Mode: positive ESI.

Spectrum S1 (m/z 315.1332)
255.113 100 C15H15N2O2+ loss of C2H4O2
227.118 98 C14H15N2O+ loss of C3H4O3
297.123 72 C17H17N2O3+ loss of H2O
269.128 47 C16H17N2O2+ loss of CH2O2
287.139 38 C16H19N2O3+ loss of CO
240.089 31 C14H12N2O2+•
315.134 17 C17H19N2O4+ (precursor)
253.133 11 C16H17N2O+ loss of CH2O3
256.117 9
228.121 8
85.029 7 C4H5O2+
298.127 6
270.133 3
210.091 3
199.123 3
251.119 3
241.135 3
241.094 3
292.834 2
Identity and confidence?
C17H19N2O4+; most likely C17H18N2O4 as [M+H]+. No structure assigned. Estimated probability 0.99. Observed at 4.3 min.

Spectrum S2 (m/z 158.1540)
158.154 100 C9H20NO+ (precursor)
102.091 46 C5H12NO+ loss of C4H8
117.960 19
57.070 11 C4H9+ loss of C5H11NO
76.933 6
128.951 6
55.935 5
135.970 4
146.961 3
135.946 3
94.944 2
153.956 2
115.964 2
72.937 2
125.961 2
88.969 2
90.948 2
107.950 1
116.107 1
103.095 1
74.938 1
125.003 1
What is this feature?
C9H20NO+; most likely C9H19NO as [M+H]+. No structure assigned. Estimated probability 0.93. Observed at 4.6 min.

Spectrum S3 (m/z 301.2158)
301.216 100 C20H29O2+ (precursor)
283.205 26 C20H27O+ loss of H2O
131.085 20 C10H11+ loss of C10H18O2
255.881 18
199.112 10 C14H15O+ loss of C6H14O
217.159 10 C15H21O+ loss of C5H8O
67.055 8 C5H7+
169.101 8 C13H13+ loss of C7H16O2
93.070 7 C7H9+
121.101 7 C9H13+ loss of C11H16O2
143.085 7 C11H11+ loss of C9H18O2
105.070 7 C8H9+ loss of C12H20O2
157.102 7 C12H13+ loss of C8H16O2
171.117 7 C13H15+ loss of C7H14O2
213.127 7 C15H17O+ loss of C5H12O
133.102 7 C10H13+ loss of C10H16O2
95.086 6 C7H11+
107.085 6 C8H11+ loss of C12H18O2
147.080 6 C10H11O+ loss of C10H18O
129.070 6 C10H9+ loss of C10H20O2
69.070 6 C5H9+
91.054 6 C7H7+
Which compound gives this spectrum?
The ion is C20H29O2+. Estimated probability 1.00. Observed at 4.8 min.

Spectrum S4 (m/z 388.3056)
85.028 100 C4H5O2+
388.306 52 C21H42NO5+ (precursor)
60.081 14 C3H10N+
145.050 10 C6H9O4+
311.219 3
144.102 2
191.179 2
Annotation?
Level 3: CAR 14:0;O | C21H41NO5 | [M+H]+. Observed at 5.3 min.

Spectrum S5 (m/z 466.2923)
184.073 100 C5H15NO4P+
104.107 84 C5H14NO+
86.096 12 C5H12N+
287.963 6
239.142 6 C10H24O4P+
61.891 5
53.988 5
81.957 5
Identity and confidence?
LPC 14:1, C22H44NO7P, [M+H]+; lysophosphatidylcholine by its class-specific fragments. Observed at 5.3 min.

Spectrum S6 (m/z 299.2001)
299.200 100 C20H27O2+ (precursor)
281.189 25 C20H25O+ loss of H2O
169.102 18 C13H13+ loss of C7H14O2
253.195 17 C19H25+ loss of CH2O2
215.143 16 C15H19O+ loss of C5H8O
197.891 14
95.085 14 C7H11+
155.086 13 C12H11+ loss of C8H16O2
173.096 13 C12H13O+ loss of C8H14O
253.881 13
185.096 12 C13H13O+ loss of C7H14O
109.101 12 C8H13+ loss of C12H14O2
197.096 12 C14H13O+ loss of C6H14O
147.080 11 C10H11O+ loss of C10H16O
131.086 8 C10H11+ loss of C10H16O2
183.117 7 C14H15+ loss of C6H12O2
67.055 7 C5H7+
239.180 7 C18H23+ loss of C2H4O2
81.070 6 C6H9+
187.111 6 C13H15O+ loss of C7H12O
235.871 6
211.112 6 C15H15O+ loss of C5H12O
Best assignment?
The ion is C20H27O2+. Estimated probability 1.00. Observed at 5.5 min.

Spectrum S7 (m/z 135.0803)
107.086 100 C8H11+ loss of CO
91.054 12 C7H7+ loss of C2H4O
105.070 11 C8H9+ loss of CH2O
135.080 9 C9H11O+ (precursor)
108.089 5
79.054 4
109.065 3
Which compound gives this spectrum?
The ion is C9H11O+. Class: Benzene and substituted derivatives. Estimated probability 1.00. Observed at 5.5 min.

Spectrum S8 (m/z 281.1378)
135.080 100 C9H11O+ loss of C6H10O4
107.086 54 C8H11+ loss of C7H10O5
69.034 39 C4H5O+
57.034 14 C3H5O+
61.029 13 C2H5O2+
83.049 13 C5H7O+ loss of C10H14O4
85.029 12 C4H5O2+ loss of C11H16O3
91.039 12 C3H7O3+ loss of C12H14O2
129.055 10 C6H9O3+ loss of C9H12O2
111.044 10 C6H7O2+ loss of C9H14O3
147.065 8 C6H11O4+ loss of C9H10O
119.085 8 C9H11+ loss of C6H10O5
81.034 5 C5H5O+
99.044 5 C5H7O2+ loss of C10H14O3
136.084 5
103.039 3
95.086 3
55.055 3
What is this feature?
The ion is C15H21O5+. Estimated probability 1.00. Observed at 5.6 min.
Chance of each structure for C15H22O6 [M+H-H2O]+: Cc1ccc(C2OC(CO)C(O)C(C(O)CO)O2)cc1C: 0.27; Cc1ccc(C2OCC(O)C(C(O)C(O)CO)O2)cc1C: 0.09; Cc1ccc(C2OCC(O)C(C(O)C(O)CO)O2)c(C)c1: 0.07; not listed: 0.57

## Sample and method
Source: Mus musculus
MS platform: Q Exactive
Preparation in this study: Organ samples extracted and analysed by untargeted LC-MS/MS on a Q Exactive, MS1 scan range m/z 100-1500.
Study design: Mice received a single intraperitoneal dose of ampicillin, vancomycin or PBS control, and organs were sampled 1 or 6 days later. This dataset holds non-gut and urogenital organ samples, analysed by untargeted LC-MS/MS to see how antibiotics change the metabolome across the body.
Sex: female
Material: spleen
Data set: ABX 3D Mouse Plates 22-28
MassIVE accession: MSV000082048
